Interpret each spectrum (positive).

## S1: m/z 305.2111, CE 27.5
59.0500 526 [C3H7O+], 85.0655 291 [C5H9O+], 91.0548 437 [C7H7+], 93.0705 296 [C7H9+], 105.0704 388 [C8H9+], 107.0859 314 [C8H11+], 109.0653 209 [C7H9O+], 119.0857 305 [C9H11+], 121.1014 489 [C9H13+], 123.0807 284 [C8H11O+], 135.0804 387 [C9H11O+], 149.0963 390 [C10H13O+], 150.1041 633 [C10H14O+•], 151.1121 457 [C10H15O+], 167.1069 322 [C10H15O2+], 205.1226 356 [C13H17O2+], 287.2005 843 [C19H27O2+ (loss of H2O)], 305.2113 999 [C19H29O3+ precursor]
Result: Composition C19H29O3+; not identified further. Estimated probability 1.00.

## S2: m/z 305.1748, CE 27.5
55.0552 82 [C4H7+], 67.0551 102 [C5H7+], 79.0550 115 [C6H7+], 81.0706 132 [C6H9+], 91.0548 96 [C7H7+], 93.0705 146 [C7H9+], 95.0134 999 [C5H3O2+], 95.0496 62 [C6H7O+], 95.0861 100 [C7H11+], 105.0704 94 [C8H9+], 107.0496 62 [C7H7O+], 107.0860 108 [C8H11+], 119.0859 74 [C9H11+], 135.0807 99 [C9H11O+], 149.0599 67 [C9H9O2+], 165.0549 640 [C9H9O3+], 287.1653 147 [C18H23O3+ (loss of H2O)], 305.1755 185 [C18H25O4+ precursor]
Result: Composition C18H25O4+; not identified further. Estimated probability 0.98.

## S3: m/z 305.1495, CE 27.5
91.0548 42 [C7H7+], 124.0759 94 [C7H10NO+], 136.0758 999 [C8H10NO+], 152.0707 178 [C8H10NO2+], 164.0706 739 [C9H10NO2+], 170.0813 54 [C8H12NO3+], 182.0813 171 [C9H12NO3+]
Result: Composition C16H21N2O4+; not identified further. Estimated probability 1.00.

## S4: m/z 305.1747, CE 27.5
55.0551 425 [C4H7+], 67.0551 415 [C5H7+], 79.0550 372 [C6H7+], 81.0706 319 [C6H9+], 91.0548 204 [C7H7+], 93.0704 277 [C7H9+], 105.0704 295 [C8H9+], 107.0495 203 [C7H7O+], 107.0858 281 [C8H11+], 109.0652 686 [C7H9O+], 135.0805 272 [C9H11O+], 161.0597 304 [C10H9O2+], 179.0341 311 [C9H7O4+], 197.0808 410 [C10H13O4+], 224.0803 279, 259.1694 233 [C17H23O2+ (loss of CH2O2)], 287.1642 999 [C18H23O3+ (loss of H2O)], 305.1747 699 [C18H25O4+ precursor]
Result: Composition C18H25O4+; not identified further. Estimated probability 1.00.

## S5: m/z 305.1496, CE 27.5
124.0759 90 [C7H10NO+], 136.0757 999 [C8H10NO+], 152.0706 182 [C8H10NO2+], 164.0706 726 [C9H10NO2+], 170.0814 42 [C8H12NO3+], 182.0813 153 [C9H12NO3+], 287.1388 47 [C16H19N2O3+ (loss of H2O)]
Result: Composition C16H21N2O4+; not identified further. Estimated probability 1.00.

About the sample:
Study organism: Hydrangea macrophylla
Mass spectrometer: Q Exactive
Title: Reference metabolome of Hydrangea macrophylla, several tissues, redundant spectra removed
